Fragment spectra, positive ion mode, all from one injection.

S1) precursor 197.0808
79.0548: 51 <C6H7+>, 81.0705: 731 <C6H9+>, 91.0547: 53 <C7H7+>, 109.0651: 1000 <C7H9O+ (C3H4O3 lost)>, 119.0495: 23 <C8H7O+ (C2H6O3 lost)>, 137.0599: 56 <C8H9O2+ (C2H4O2 lost)>, 151.0754: 115 <C9H11O2+ (CH2O2 lost)>, 165.0545: 130, 179.0702: 97 <C10H11O3+ (H2O lost)>, 183.0646: 27
Call: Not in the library, but it fragments like Terrein (CCCC1CC(=O)C(=O)C1=O) offset by +42.0106 = +C2H2O. Likely C10H12O4, observed as [M+H]+. The link is tentative. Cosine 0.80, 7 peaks. RT 243 s.

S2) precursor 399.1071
91.0546: 35, 119.0492: 41 <C8H7O+>, 147.0440: 348 <C9H7O2+>, 159.0440: 21, 165.0545: 130 <C9H9O3+>, 175.0389: 625 <C10H7O3+>, 179.0700: 37, 191.0711: 31, 193.0495: 1000 <C10H9O4+>, 207.0651: 849 <C11H11O4+>, 243.0472: 30, 247.0752: 29, 275.0701: 46 <C18H11O3+>, 277.0860: 21, 287.0372: 90, 293.0808: 59 <C18H13O4+>, 295.0982: 24, 303.0653: 65 <C19H11O4+ (C2H8O4 lost)>, 321.0757: 144 <C19H13O5+ (C2H6O3 lost)>, 349.0707: 50 <C20H13O6+ (CH6O2 lost)>, 355.1729: 63
Call: Ion formula probably C21H19O8+. Confidence 0.54. RT 245 s.

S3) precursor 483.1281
85.0289: 38, 93.0703: 24, 95.0860: 33, 105.0703: 36, 107.0862: 44 <C8H11+>, 109.0288: 23, 119.0857: 41 <C9H11+>, 127.0391: 35, 133.1012: 25, 143.0858: 32, 145.1016: 33, 147.1169: 31, 157.1011: 69 <C12H13+>, 159.1170: 58 <C12H15+>, 161.1324: 25, 171.1169: 27, 175.1121: 20, 187.1488: 36, 189.1272: 20, 189.1638: 50, 199.1483: 169, 201.1642: 21, 217.1586: 1000, 231.0627: 64, 235.1692: 325, 277.0692: 29, 407.1093: 37, 439.1364: 166, 451.1006: 50
Call: Level 4: C25H23O10+. RT 257 s.

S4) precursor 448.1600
119.0493: 28, 147.0439: 141 <C9H7O2+>, 165.0549: 51 <C9H9O3+>, 175.0389: 350 <C10H7O3+>, 179.0703: 36, 193.0495: 351 <C10H9O4+>, 207.0651: 1000 <C11H11O4+>, 217.0500: 46 <C12H9O4+>, 221.0957: 29, 231.0800: 29, 247.0753: 64, 249.0905: 59, 259.0755: 37, 265.0865: 44 <C17H13O3+>, 275.0699: 214, 277.0855: 93, 279.1013: 41 <C18H15O3+>, 291.1017: 61 <C19H15O3+>, 293.0800: 98, 303.0649: 455 <C19H11O4+>, 305.0806: 77 <C19H13O4+>, 307.0961: 196, 317.0815: 46 <C20H13O4+>, 319.0951: 50, 321.0754: 166 <C19H13O5+>, 323.1273: 33, 331.0601: 149 <C20H11O5+>, 335.0912: 276 <C20H15O5+>, 337.1051: 95, 349.0712: 64 <C20H13O6+ (C2H13NO3 lost)>, 351.1214: 53, 353.1012: 66, 363.0858: 343, 367.1174: 49 <C21H19O6+ (CH7NO3 lost)>, 381.0967: 139 <C21H17O7+ (CH9NO2 lost)>, 395.1123: 542 <C22H19O7+ (2 H2O + NH3 lost)>
Call: Ion C22H26NO9+, likely [M+NH4]+ of C22H22O9; structure open. Another ion of the same compound would help confirm this. Confidence 0.92. RT 261 s.

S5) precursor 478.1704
79.0551: 33, 135.0439: 76 <C8H7O2+>, 147.0442: 89 <C9H7O2+>, 149.0599: 24, 159.0442: 25, 163.0389: 297 <C9H7O3+>, 165.0553: 33, 173.0232: 82, 175.0390: 240 <C10H7O3+>, 177.0547: 90 <C10H9O3+>, 181.0493: 52 <C9H9O4+>, 191.0339: 792 <C10H7O4+>, 191.0697: 114 <C11H11O3+>, 193.0493: 259 <C10H9O4+>, 195.0656: 44 <C10H11O4+>, 205.0494: 307 <C11H9O4+>, 207.0651: 1000 <C11H11O4+>, 208.0682: 25, 209.0442: 33, 209.0815: 25, 219.0648: 58 <C12H11O4+>, 223.0600: 659 <C11H11O5+>, 237.0385: 83, 319.0597: 52, 323.0905: 39, 333.0755: 25, 351.0865: 64 <C20H15O6+>, 361.0708: 39, 365.1014: 26, 369.0928: 30, 379.0806: 122, 397.0864: 37, 397.1330: 30, 411.1107: 40, 419.1157: 26, 437.1201: 23
Call: Ion C23H28NO10+, likely [M+NH4]+ of C23H24O10; structure open. Confidence 0.98. RT 270 s.

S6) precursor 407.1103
111.0446: 23, 200.0448: 35, 201.0520: 1000 <C10H10NaO3+>, 202.0599: 22, 229.0472: 47 <C11H10NaO4+>, 331.0938: 46 <C19H16NaO4+ (C2H4O3 lost)>, 363.1199: 77, 375.0829: 28, 379.1148: 938, 407.1096: 339 <C21H20NaO7+ precursor>
Call: Composition C21H20NaO7+; not identified further. Another ion of the same compound would help confirm this. Confidence 0.97. RT 297 s.

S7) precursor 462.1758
147.0439: 34, 175.0389: 97 <C10H7O3+>, 193.0494: 50 <C10H9O4+>, 207.0651: 213 <C11H11O4+>, 259.0754: 39, 263.1065: 32, 275.0699: 96, 279.1017: 23, 287.0696: 25, 291.1012: 55, 303.0647: 149, 305.0803: 24, 307.0961: 234, 308.1035: 26, 317.0805: 94 <C20H13O4+>, 319.0960: 48, 323.1273: 43, 335.0910: 97, 351.1226: 25, 363.0856: 64, 367.1177: 37, 395.1122: 1000 <C22H19O7+ (CH9NO2 lost)>
Call: Ion C23H28NO9+, likely [M+NH4]+ of C23H24O9; structure open. Confidence 0.98. RT 287 s.

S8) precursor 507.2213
95.0862: 17, 107.0861: 23, 121.1019: 17, 123.9751: 15, 145.1013: 17, 159.1169: 32 <C12H15+>, 173.1333: 17, 203.0529: 17, 227.0532: 26, 243.0493: 15, 245.0632: 89 <C8H14NaO7+>, 271.0436: 23, 287.0378: 58 <C9H12NaO9+>, 289.0529: 739 <C9H14NaO9+>, 421.2191: 18, 445.2198: 68 <C23H34NaO7+ (CH2O3 lost)>, 463.2307: 113 <C23H36NaO8+ (CO2 lost)>, 482.2051: 16, 483.5917: 15, 489.2108: 153 <C24H34NaO9+ (H2O lost)>, 507.2205: 1000 <C24H36NaO10+ precursor>
Call: Ion C24H36NaO10+, likely [M+Na]+ of C24H36O10; structure open. Class: Prenol lipids. Confidence 0.99. RT 241 s.

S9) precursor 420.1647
133.0287: 32, 147.0442: 85 <C9H7O2+>, 149.0600: 33, 151.0748: 116 <C9H11O2+>, 163.0396: 102 <C9H7O3+>, 165.0545: 74 <C9H9O3+>, 175.0389: 295 <C10H7O3+>, 179.0701: 224 <C10H11O3+>, 193.0495: 294 <C10H9O4+>, 197.0805: 29, 207.0650: 1000 <C11H11O4+>, 219.0815: 31, 237.0913: 57 <C16H13O2+>, 247.0760: 64, 249.0905: 171, 251.1062: 144 <C17H15O2+>, 263.1065: 31, 265.0856: 154, 275.0704: 80 <C18H11O3+>, 277.0871: 47 <C18H13O3+>, 279.1009: 117, 293.0803: 236, 297.1118: 134, 307.0961: 385, 307.1288: 33, 309.1109: 68, 311.1266: 178, 321.0740: 102, 323.1275: 81 <C20H19O4+ (CH7NO4 lost)>, 325.1066: 210, 335.0930: 121 <C20H15O5+ (CH11NO3 lost)>, 339.1229: 144 <C20H19O5+ (CH7NO3 lost)>, 353.1015: 458, 357.1316: 45, 367.1184: 112 <C21H19O6+ (2 H2O + NH3 lost)>, 385.1279: 372 <C21H21O7+ (H2O + NH3 lost)>
Call: Ion C21H26NO8+, likely [M+NH4]+ of C21H22O8; structure open. Confidence 0.99. RT 269 s.

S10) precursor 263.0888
199.0364: 493, 203.0679: 100 <C10H12NaO3+ (C2H4O2 lost)>, 213.0524: 112, 217.1224: 27, 231.0626: 1000 <C11H12NaO4+ (CH4O lost)>, 245.0789: 59 <C12H14NaO4+ (H2O lost)>, 245.1169: 44, 263.0888: 92 <C12H16NaO5+ precursor>
Call: Composition C12H16NaO5+; not identified further. Another ion of the same compound would help confirm this. Confidence 0.95. RT 250 s.

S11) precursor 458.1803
81.0705: 156 <C6H9+>, 95.0861: 33, 123.1170: 152 <C9H15+>, 147.0445: 35, 169.1219: 36, 175.0389: 105 <C10H7O3+>, 193.0493: 104 <C10H9O4+>, 199.0365: 25, 205.0504: 25, 207.0652: 349 <C11H11O4+>, 219.0807: 39, 221.0969: 20, 232.0671: 21, 247.0758: 96 <C17H11O2+>, 249.0784: 272 <C16H11NO2+•>, 275.0702: 328, 277.0868: 35, 279.1010: 23, 291.1009: 34, 293.0809: 31, 303.0648: 350, 307.0961: 209, 309.1119: 44 <C19H17O4+>, 319.0970: 27, 321.0761: 27, 323.1267: 42, 331.0600: 381, 335.0911: 697, 337.1049: 79, 343.1754: 28, 351.1229: 62 <C21H19O5+>, 353.1015: 72, 363.0862: 1000 <C21H15O6+ (C3H13NO2 lost)>, 367.1177: 130 <C21H19O6+ (C3H9NO2 lost)>, 381.0970: 396 <C21H17O7+ (C3H11NO lost)>, 395.1115: 192
Call: Composition C24H28NO8+; not identified further. Confidence 0.91. RT 295 s.

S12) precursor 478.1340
147.0440: 97 <C9H7O2+>, 149.0596: 33, 159.0437: 82 <C10H7O2+>, 165.0545: 40 <C9H9O3+>, 175.0389: 270 <C10H7O3+>, 177.0545: 146 <C10H9O3+>, 189.0549: 85 <C11H9O3+>, 190.0626: 65, 191.0702: 689 <C11H11O3+>, 193.0493: 296 <C10H9O4+>, 205.0492: 117 <C11H9O4+>, 207.0650: 1000 <C11H11O4+>, 209.0804: 62 <C11H13O4+>, 237.0390: 517 <C11H9O6+>, 247.0755: 28, 272.0901: 31, 279.1024: 39, 305.0787: 22, 307.0973: 23, 335.0914: 34, 337.1070: 21, 347.0912: 20, 351.0862: 20, 361.0331: 22, 365.1020: 81 <C21H17O6+>, 367.1184: 49 <C21H19O6+>, 393.0582: 21, 397.1288: 269, 408.1901: 23, 411.1111: 25, 415.1390: 137
Call: Ion C22H24NO11+, likely [M+NH4]+ of C22H20O11; structure open. Confidence 0.94. RT 252 s.

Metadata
Sample origin: Stachytarpheta cayennensis
Mass spectrometer: Q Exactive
Latitude and longitude as deposited: 21.63 N, 158.04 W
Extract: methanol-water (4:1)
Method: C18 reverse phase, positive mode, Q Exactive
Material: plant
Dataset: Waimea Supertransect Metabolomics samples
